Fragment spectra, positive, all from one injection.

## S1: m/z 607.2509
83.061/3%
84.044/4%
101.071/3%
129.066/19% "C5H9N2O2+"
130.051/13% "C5H8NO3+"
130.065/100% "C9H8N+"
131.068/4%
147.076/20% "C5H11N2O3+"
158.060/15% "C10H8NO+"
175.086/7% "C10H11N2O+"
241.097/6% "C14H13N2O2+"
286.118/4%
287.101/4%
304.129/23% "C15H18N3O4+"
ID: The ion is C30H35N6O8+. Class: Carboxylic acids and derivatives. Confidence 0.99. Elutes at 2.3 min.
Chance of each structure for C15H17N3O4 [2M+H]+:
  indol-3-ylacetylglutamine, NC(=O)CCC(NC(=O)Cc1c[nH]c2ccccc12)C(=O)O (0.30)
  NC(=O)CCC(NC(=O)Cc1cc2ccccc2[nH]1)C(=O)O (0.10)
  none of these (0.60)

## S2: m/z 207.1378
67.055/13% "C5H7+ loss of C8H12O2"
85.065/10% "C5H9O+ loss of C8H10O"
95.085/100% "C7H11+ loss of C6H8O2"
107.085/13% "C8H11+ loss of C5H8O2"
119.085/18% "C9H11+ loss of C4H8O2"
121.101/10% "C9H13+ loss of C4H6O2"
123.080/34% "C8H11O+ loss of C5H8O"
147.081/11% "C10H11O+ loss of C3H8O"
147.117/10% "C11H15+ loss of C2H4O2"
149.096/44% "C10H13O+ loss of C3H6O"
161.096/12% "C11H13O+ loss of C2H6O"
161.132/13% "C12H17+ loss of CH2O2"
189.127/12% "C13H17O+ loss of H2O"
207.138/13% "C13H19O2+ precursor"
ID: The ion is C13H19O2+. Confidence 1.00. Elutes at 2.3 min.

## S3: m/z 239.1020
56.050/9% "C3H6N+ loss of C8H9NO4"
74.060/26% "C3H8NO+ loss of C8H7NO3"
84.081/9% "C5H10N+ loss of C6H5NO4"
91.054/29% "C7H7+ loss of C4H8N2O4"
102.055/29% "C4H8NO2+ loss of C7H7NO2"
120.065/39% "C4H10NO3+ loss of C7H5NO"
148.112/18% "C10H14N+ loss of CHNO4"
165.055/30% "C9H9O3+ loss of C2H6N2O"
175.123/30%
194.117/14%
197.092/27% "C9H13N2O3+ loss of C2H2O"
211.144/20%
225.087/100% "C10H13N2O4+ loss of CH2"
239.103/9% "C11H15N2O4+ precursor"
ID: Likely formula C11H14N2O4 ([M+H]+, ion C11H15N2O4+). Confidence 0.98. Elutes at 2.3 min.

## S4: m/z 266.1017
84.044/35% "C4H6NO+ loss of C9H10O4"
85.028/4% "C4H5O2+ loss of C9H11NO3"
91.054/41% "C7H7+ benzyl/tropylium"
102.055/22% "C4H8NO2+ loss of C9H8O3"
119.085/3%
120.081/4%
130.050/100% "C5H8NO3+ loss of C8H8O2"
131.053/3%
137.096/3%
148.060/34% "C5H10NO4+ loss of C8H6O"
163.003/3%
201.112/2%
220.097/3% "C12H14NO3+ loss of CH2O2"
266.103/2% "C13H16NO5+ precursor"
ID: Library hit: N-Phenylacetylglutamic acid; C13H15NO5; [M+H]+; O=C(O)CCC(NC(=O)Cc1ccccc1)C(=O)O. Isomers are not excluded. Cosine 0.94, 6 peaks. Elutes at 2.3 min.

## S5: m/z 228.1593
56.050/13% "C3H6N+ loss of C9H16O3"
81.070/12% "C6H9+ loss of C6H13NO3"
82.065/15% "C5H8N+ loss of C7H14O3"
91.054/11% "C7H7+ loss of C5H15NO3"
93.070/11% "C7H9+ loss of C5H13NO3"
94.065/22% "C6H8N+ loss of C6H14O3"
133.101/12% "C10H13+ loss of C2H9NO3"
147.117/11% "C11H15+ loss of CH7NO3"
164.143/12% "C11H18N+ loss of CH2O2 + H2O"
180.138/15% "C11H18NO+ loss of CH4O2"
192.138/54% "C12H18NO+ loss of 2 H2O"
198.149/28% "C11H20NO2+ loss of CH2O"
210.149/100% "C12H20NO2+ loss of H2O"
228.159/62% "C12H22NO3+ precursor"
ID: The ion is C12H22NO3+. Confidence 1.00. Elutes at 2.3 min.

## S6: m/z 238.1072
56.050/20% "C3H6N+ loss of C9H10O4"
61.040/4%
74.060/57% "C3H8NO+ loss of C9H8O3"
91.054/73% "C7H7+ benzyl/tropylium"
102.055/71% "C4H8NO2+ loss of C8H8O2"
114.066/5%
120.065/100% "C4H10NO3+ loss of C8H6O"
175.123/6%
177.967/4%
192.102/6% "C11H14NO2+ loss of CH2O2"
197.092/6%
220.097/7% "C12H14NO3+ loss of H2O"
225.087/19%
238.107/5% "C12H16NO4+ precursor"
ID: Level 2: C12H15NO4 | [M+H]+ | c1ccccc1CC(=O)NC(C(=O)O)C(C)O. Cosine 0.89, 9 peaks. Elutes at 2.3 min.

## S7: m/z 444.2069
61.029/5% "C2H5O2+"
69.034/7% "C4H5O+"
85.028/100% "C4H5O2+"
91.039/9% "C3H7O3+"
95.013/4% "C5H3O2+"
97.028/27% "C5H5O2+"
99.044/5% "C5H7O2+"
109.028/7% "C6H5O2+"
122.071/5%
127.039/51% "C6H7O3+"
141.018/93% "C6H5O4+"
145.050/96% "C6H9O4+"
159.029/17% "C6H7O5+"
163.060/26% "C6H11O5+"
ID: Likely formula C17H30O12 ([M+NH4]+, ion C17H34NO12+). Confidence 0.99. Elutes at 2.3 min.

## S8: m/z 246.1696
56.050/11% "C3H6N+ loss of C9H18O4"
82.065/11% "C5H8N+ loss of C7H16O4"
93.070/8% "C7H9+ loss of C5H15NO4"
94.065/16% "C6H8N+ loss of C6H16O4"
105.070/8% "C8H9+ loss of C4H15NO4"
130.050/11% "C5H8NO3+ loss of C7H16O"
133.101/9% "C10H13+ loss of C2H11NO4"
164.143/9% "C11H18N+ loss of CH6O4"
180.138/14% "C11H18NO+ loss of CH6O3"
192.138/45% "C12H18NO+ loss of 3 H2O"
198.149/38% "C11H20NO2+ loss of CH4O2"
210.149/100% "C12H20NO2+ loss of 2 H2O"
227.085/9%
228.159/47% "C12H22NO3+ loss of H2O"
ID: The ion is C12H24NO4+. Confidence 1.00. Elutes at 2.3 min.

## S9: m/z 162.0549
58.066/17%
73.011/8%
84.960/5%
86.990/5%
91.054/7% "C7H7+ loss of C2HNO2"
99.026/6%
105.033/5% "C7H5O+ loss of C2H3NO"
116.052/6%
118.065/89% "C8H8N+ loss of CO2"
119.068/4%
134.060/4% "C8H8NO+ loss of CO"
144.044/14% "C9H6NO+ loss of H2O"
145.032/22%
162.055/100% "C9H8NO2+ precursor"
ID: Likely formula C9H7NO2 ([M+H]+, ion C9H8NO2+). Confidence 0.99. Elutes at 2.3 min.

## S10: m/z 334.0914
85.028/10% "C4H5O2+"
86.096/4%
130.065/100% "C9H8N+"
131.068/4%
132.102/3%
141.018/5% "C6H5O4+ loss of C10H11NO3"
147.044/7% "C9H7O2+ loss of C7H9NO5"
170.060/13% "C11H8NO+ loss of C5H8O6"
173.063/4%
176.071/5% "C10H10NO2+ loss of C6H6O5"
184.076/3%
188.175/4%
204.102/12% "C12H14NO2+ loss of C4H2O5"
317.186/5%
ID: The ion is C16H16NO7+. Confidence 0.99. Elutes at 2.3 min.
Chance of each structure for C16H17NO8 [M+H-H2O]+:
  Indolylacetylglucuronide, O=C(Cc1c[nH]c2ccccc12)OC1OC(C(=O)O)C(O)C(O)C1O (0.07)
  O=C(O)Cc1cn(C2OC(C(=O)O)C(O)C(O)C2O)c2ccccc12 (in silico) (0.04)
  none of these (0.89)

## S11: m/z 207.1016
91.054/10% "C7H7+ loss of C5H8O3"
95.085/14% "C7H11+ loss of C5H4O3"
105.070/9% "C8H9+ loss of C4H6O3"
111.044/7% "C6H7O2+ loss of C6H8O"
119.085/12% "C9H11+ loss of C3H4O3"
133.101/16% "C10H13+ loss of C2H2O3"
143.085/9% "C11H11+ loss of CH2O2 + H2O"
147.080/47% "C10H11O+ loss of C2H4O2"
149.096/7% "C10H13O+ loss of C2H2O2"
161.096/100% "C11H13O+ loss of CH2O2"
163.075/9% "C10H11O2+ loss of C2H4O"
179.106/14% "C11H15O2+ loss of CO"
189.091/38% "C12H13O2+ loss of H2O"
207.101/32% "C12H15O3+ precursor"
ID: The ion is C12H15O3+. Confidence 1.00. Elutes at 2.3 min.

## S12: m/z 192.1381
84.081/40% "C5H10N+ loss of C7H8O"
105.070/62% "C8H9+ loss of C4H9NO"
106.073/2%
133.065/4% "C9H9O+ loss of C3H9N"
133.101/2%
146.060/24%
174.055/2%
174.128/6% "C12H16N+ loss of H2O"
192.138/100% "C12H18NO+ precursor"
ID: The ion is C12H18NO+. Confidence 0.99. Elutes at 2.3 min.

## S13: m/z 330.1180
60.081/16% "C3H10N+"
81.070/5% "C6H9+"
85.028/75% "C4H5O2+"
95.085/11% "C7H11+"
105.070/7% "C8H9+"
123.080/43% "C8H11O+"
141.091/3%
144.102/6% "C7H14NO2+ loss of C7H6O6"
151.075/39% "C9H11O2+ loss of C5H9NO6"
154.086/100% "C8H12NO2+ loss of C6H8O6"
155.090/4%
169.086/9% "C9H13O3+ loss of C5H7NO5"
225.112/12% "C12H17O4+ loss of C2H3NO4"
253.107/6% "C13H17O5+ loss of CH3NO3"
ID: Ion formula probably C14H20NO8+. Confidence 0.75. Elutes at 2.3 min.

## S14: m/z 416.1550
85.029/5% "C4H5O2+"
114.066/8%
131.049/21% "C9H7O+"
137.060/9% "C8H9O2+"
141.018/5% "C6H5O4+"
161.059/4%
163.075/59% "C10H11O2+"
177.091/5% "C11H13O2+"
205.086/20% "C12H13O3+"
223.096/100% "C12H15O4+ loss of C6H11NO6"
224.100/6%
239.089/3%
240.197/4%
241.156/3%
ID: Likely formula C18H22O10 ([M+NH4]+, ion C18H26NO10+). Confidence 0.99. Elutes at 2.3 min.
Chance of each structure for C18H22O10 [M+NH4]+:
  COc1cc(CC2CCC(=O)O2)ccc1OC1OC(C(=O)O)C(O)C(O)C1O (0.25)
  COc1ccc(CC2CCC(=O)O2)cc1OC1OC(C(=O)O)C(O)C(O)C1O (0.07)
  none of these (0.68)

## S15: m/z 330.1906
60.081/26% "C3H10N+"
81.070/7% "C6H9+"
85.028/98% "C4H5O2+"
95.085/15% "C7H11+"
105.070/12% "C8H9+"
123.080/63% "C8H11O+"
133.065/5% "C9H9O+ loss of C7H19NO5"
144.102/7% "C7H14NO2+ loss of C9H14O4"
151.075/63% "C9H11O2+ loss of C7H17NO4"
154.086/64% "C8H12NO2+ loss of C8H16O4"
169.086/15% "C9H13O3+ loss of C7H15NO3"
225.112/12% "C12H17O4+ loss of C4H11NO2"
253.107/10% "C13H17O5+ loss of C3H11NO"
330.191/100% "C16H28NO6+ precursor"
ID: Fragments are those of a acylcarnitine. Mass fits CAR 9:2;O2, C16H27NO6, as [M+H]+. Elutes at 2.3 min.

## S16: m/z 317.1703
83.060/19% "C4H7N2+"
84.044/41% "C4H6NO+"
85.028/52% "C4H5O2+"
97.101/100% "C7H13+"
125.096/26% "C8H13O+ loss of C6H12N2O5"
129.066/46% "C5H9N2O2+ loss of C9H16O4"
130.050/52% "C5H8NO3+ loss of C9H17NO3"
142.123/29% "C8H16NO+ loss of C6H9NO5"
143.107/37% "C8H15O2+ loss of C6H10N2O4"
147.076/34% "C5H11N2O3+ loss of C9H14O3"
170.117/69% "C9H16NO2+ loss of C5H9NO4"
188.128/22% "C9H18NO3+ loss of C5H7NO3"
253.155/28% "C13H21N2O3+ loss of CH2O2 + H2O"
281.149/22% "C14H21N2O4+ loss of 2 H2O"
ID: Likely formula C14H24N2O6 ([M+H]+, ion C14H25N2O6+). Class: Carboxylic acids and derivatives. Confidence 1.00. Elutes at 2.3 min.

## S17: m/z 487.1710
85.028/16% "C4H5O2+"
97.028/4%
107.049/11% "C7H7O+"
113.023/6% "C5H5O3+"
120.081/45% "C8H10N+"
131.034/5% "C5H7O4+"
136.076/63% "C8H10NO+"
141.018/13% "C6H5O4+"
145.050/4% "C6H9O4+"
205.097/12% "C11H13N2O2+"
238.123/7% "C16H16NO+"
283.144/15% "C17H19N2O2+"
311.138/100% "C18H19N2O3+ loss of C6H8O6"
312.141/8%
ID: Likely formula C24H26N2O9 ([M+H]+, ion C24H27N2O9+). Confidence 0.95. Elutes at 2.3 min.
Chance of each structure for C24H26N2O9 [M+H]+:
  O=C1NC(Cc2ccc(OC3OC(C(=O)O)C(O)C(O)C3O)cc2)C(=O)NC1Cc1ccccc1 (in silico) (0.18)
  none of these (0.82)

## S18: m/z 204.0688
55.018/6% "C3H3O+ loss of C5H11NO2S"
58.066/16% "C3H8N+ loss of C5H6O3S"
60.045/8% "C2H6NO+ loss of C6H8O2S"
73.011/8% "C3H5S+ loss of C5H9NO3"
84.044/12% "C4H6NO+ loss of C4H8O2S"
84.960/13%
99.026/22% "C5H7S+ loss of C3H7NO3"
116.053/28% "C5H10NS+ loss of C3H4O3"
130.050/22% "C5H8NO3+ loss of C3H6S"
135.008/7%
144.992/7%
145.032/100% "C6H9O2S+ loss of C2H5NO"
162.058/91% "C6H12NO2S+ loss of C2H2O"
163.003/22%
ID: The ion is C8H14NO3S+. Confidence 1.00. Elutes at 2.4 min.

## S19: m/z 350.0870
69.034/4%
85.028/4% "C4H5O2+"
113.023/2%
130.065/4%
139.112/3%
141.018/3%
146.060/37% "C9H8NO+"
157.122/3%
173.070/2%
174.055/100% "C10H8NO2+ loss of C6H8O6"
175.058/6%
332.076/12% "C16H14NO7+ loss of H2O"
350.087/13% "C16H16NO8+ precursor"
ID: Likely formula C16H15NO8 ([M+H]+, ion C16H16NO8+). Confidence 0.91. Elutes at 2.4 min.

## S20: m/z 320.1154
93.070/21% "C7H9+"
107.049/20% "C7H7O+"
117.070/24% "C9H9+"
122.027/27% "C3H8NO2S+ loss of C10H14O4"
135.080/100% "C9H11O+ loss of C4H11NO5S"
144.044/38% "C9H6NO+ loss of C4H16O5S"
145.065/18% "C10H9O+ loss of C3H13NO5S"
163.075/79% "C10H11O2+ loss of C3H11NO4S"
181.086/61% "C10H13O3+ loss of C3H9NO3S"
191.085/18%
199.096/35% "C10H15O4+ loss of C3H7NO2S"
274.111/21% "C12H20NO4S+ loss of CH2O2"
284.094/25% "C13H18NO4S+ loss of 2 H2O"
320.116/37% "C13H22NO6S+ precursor"
ID: Likely formula C13H21NO6S ([M+H]+, ion C13H22NO6S+). Confidence 0.94. Elutes at 2.4 min.

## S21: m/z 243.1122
79.042/6% "C5H5N+•"
86.096/2%
95.060/2% "C5H7N2+ loss of C9H8O2"
106.053/11% "C6H6N2+•"
119.085/2% "C9H11+ loss of C5H4N2O2"
134.047/4% "C7H6N2O+•"
152.058/6% "C7H8N2O2+•"
161.096/4% "C11H13O+ loss of C3H2N2O"
168.057/3% "C12H8O+•"
179.107/2%
189.091/2% "C12H13O2+ loss of C2H2N2"
197.107/11% "C13H13N2+ loss of CH2O2"
207.101/2%
243.113/100% "C14H15N2O2+ precursor"
ID: The ion is C14H15N2O2+. Confidence 0.99. Elutes at 2.4 min.

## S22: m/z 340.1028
73.029/3%
85.028/14% "C4H5O2+"
95.013/2%
113.023/3%
131.034/3%
136.076/3%
141.018/15% "C6H5O4+ loss of C9H13NO4"
159.029/2%
162.055/2%
163.058/2%
164.071/100% "C9H10NO2+ loss of C6H8O6"
165.074/4%
197.080/2%
340.104/3% "C15H18NO8+ precursor"
ID: The ion is C15H18NO8+. Class: Organooxygen compounds. Confidence 1.00. Elutes at 2.4 min.

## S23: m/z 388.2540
87.044/4%
89.060/100% "C4H9O2+"
133.086/59% "C6H13O3+"
177.112/17% "C8H17O4+"
371.228/15% "C16H35O9+ loss of NH3"
ID: Best structure, with high confidence: Octaethylene glycol, OCCOCCOCCOCCOCCOCCOCCOCCO (C16H34O9, [M+NH4]+). Confidence 0.90. Elutes at 2.4 min.
Chance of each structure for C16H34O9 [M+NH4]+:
  Octaethylene glycol, OCCOCCOCCOCCOCCOCCOCCOCCO (0.90)
  none of these (0.10)

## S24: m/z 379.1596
79.054/12% "C6H7+"
93.070/17% "C7H9+"
97.065/22% "C6H9O+"
105.070/10% "C8H9+"
107.085/69% "C8H11+"
121.101/52% "C9H13+"
131.085/9% "C10H11+"
141.018/16% "C6H5O4+"
149.096/95% "C10H13O+"
167.107/100% "C10H15O2+"
171.076/53%
185.117/35% "C10H17O3+ loss of C6H10O7"
203.128/13% "C10H19O4+ loss of C6H8O6"
219.080/14%
ID: Likely formula C16H26O10 ([M+H]+, ion C16H27O10+). Confidence 0.95. Elutes at 2.5 min.

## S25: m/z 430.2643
87.044/25% "C4H7O2+"
89.060/68% "C4H9O2+"
103.039/100% "C4H7O3+"
131.070/13% "C6H11O3+"
133.086/54% "C6H13O3+"
147.065/14% "C6H11O4+"
163.096/6% "C7H15O4+"
175.096/8% "C8H15O4+"
177.055/6% "C10H9O3+"
177.112/19% "C8H17O4+"
191.091/8% "C8H15O5+"
235.118/8% "C10H19O6+ loss of C8H21NO4"
385.207/31% "C16H33O10+ loss of C2H7N"
430.265/9% "C18H40NO10+ precursor"
ID: Likely formula C18H36O10 ([M+NH4]+, ion C18H40NO10+). Confidence 0.94. Elutes at 2.5 min.
Chance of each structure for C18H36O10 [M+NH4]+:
  CCOC(=O)COCCOCCOCCOCCOCCOCCOCCO (0.35)
  COC(=O)CCOCCOCCOCCOCCOCCOCCOCCO (0.13)
  none of these (0.52)

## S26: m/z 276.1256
91.054/10% "C7H7+ loss of C5H15NO4S"
93.070/29% "C7H9+ loss of C5H13NO4S"
107.049/9% "C7H7O+ loss of C5H15NO3S"
107.086/8% "C8H11+ loss of C4H11NO4S"
117.070/19% "C9H9+ loss of C3H13NO4S"
121.065/27% "C8H9O+ loss of C4H13NO3S"
135.080/84% "C9H11O+ loss of C3H11NO3S"
145.065/6% "C10H9O+ loss of C2H13NO3S"
153.091/19% "C9H13O2+ loss of C3H9NO2S"
163.075/100% "C10H11O2+ loss of C2H11NO2S"
181.086/81% "C10H13O3+ loss of C2H9NOS"
199.096/48% "C10H15O4+ loss of C2H7NS"
259.100/46% "C12H19O4S+ loss of NH3"
276.126/10% "C12H22NO4S+ precursor"
ID: Likely formula C12H18O4S ([M+NH4]+, ion C12H22NO4S+). Confidence 0.93. Elutes at 2.5 min.

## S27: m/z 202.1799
57.034/12% "C3H5O+ loss of C8H19NO"
71.049/13% "C4H7O+ loss of C7H17NO"
79.054/20% "C6H7+ loss of C5H17NO2"
81.070/9% "C6H9+ loss of C5H15NO2"
93.070/22% "C7H9+ loss of C4H15NO2"
97.065/15% "C6H9O+ loss of C5H15NO"
105.070/10% "C8H9+ loss of C3H15NO2"
107.085/70% "C8H11+ loss of C3H13NO2"
121.101/34% "C9H13+ loss of C2H11NO2"
131.085/11%
149.096/45%
156.175/100% "C10H22N+ loss of CH2O2"
167.107/14%
202.180/47% "C11H24NO2+ precursor"
ID: Likely formula C11H23NO2 ([M+H]+, ion C11H24NO2+). Confidence 0.99. Elutes at 2.5 min.

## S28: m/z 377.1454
57.034/7% "C3H5O+"
69.034/12% "C4H5O+"
71.013/3% "C3H3O2+"
71.049/5% "C4H7O+"
75.044/3% "C3H7O2+"
81.034/4% "C5H5O+"
99.044/10% "C5H7O2+"
172.087/9% "C10H10N3+"
200.082/3% "C11H10N3O+ loss of C6H11NO5"
216.077/6% "C11H10N3O2+ loss of C6H11NO4"
243.087/100%
244.091/6%
359.135/5% "C17H19N4O5+ loss of H2O"
377.145/94% "C17H21N4O6+ precursor"
ID: C17H20N4O6, seen as [M+H]+. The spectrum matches Riboflavin, Cc1cc2nc3c(=O)[nH]c(=O)nc-3n(CC(O)C(O)C(O)CO)c2cc1C (MSI level 2). Elutes at 2.5 min.

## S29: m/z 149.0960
55.018/14% "C3H3O+ loss of C7H10"
67.055/3% "C5H7+ loss of C5H6O"
79.054/36% "C6H7+ loss of C4H6O"
86.060/6%
91.054/9% "C7H7+ loss of C3H6O"
93.070/61% "C7H9+ loss of C3H4O"
95.049/2% "C6H7O+ loss of C4H6"
105.034/7% "C7H5O+ loss of C3H8"
105.070/22% "C8H9+ loss of C2H4O"
107.085/46% "C8H11+ loss of C2H2O"
121.065/3% "C8H9O+ loss of C2H4"
121.101/22% "C9H13+ loss of CO"
131.085/15% "C10H11+ loss of H2O"
149.096/100% "C10H13O+ precursor"
ID: The ion is C10H13O+. Confidence 1.00. Elutes at 2.5 min.

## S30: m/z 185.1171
57.034/74% "C3H5O+ loss of C7H12O2"
71.049/40% "C4H7O+ loss of C6H10O2"
79.054/40% "C6H7+ loss of C4H10O3"
93.070/51% "C7H9+ loss of C3H8O3"
95.049/14% "C6H7O+ loss of C4H10O2"
97.065/36% "C6H9O+ loss of C4H8O2"
105.070/24% "C8H9+ loss of C2H8O3"
107.085/100% "C8H11+ loss of C2H6O3"
121.101/73% "C9H13+ loss of CH2O2 + H2O"
126.091/30%
131.085/16% "C10H11+ loss of 3 H2O"
139.112/16% "C9H15O+ loss of CH2O2"
149.096/90% "C10H13O+ loss of 2 H2O"
167.107/52% "C10H15O2+ loss of H2O"
ID: The ion is C10H17O3+. Confidence 1.00. Co-elutes with S24, which gives this ion as a fragment: possibly formed in the source. Elutes at 2.5 min.

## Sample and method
Sample origin: Homo sapiens
Acquired on: Q Exactive
Preparation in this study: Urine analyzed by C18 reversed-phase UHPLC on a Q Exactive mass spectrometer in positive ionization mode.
Sample: material: urine; clinical group: healthy; method: C18 RP-UHPLC positive mode, Q Exactive
Study: SEED Grants - - Urine
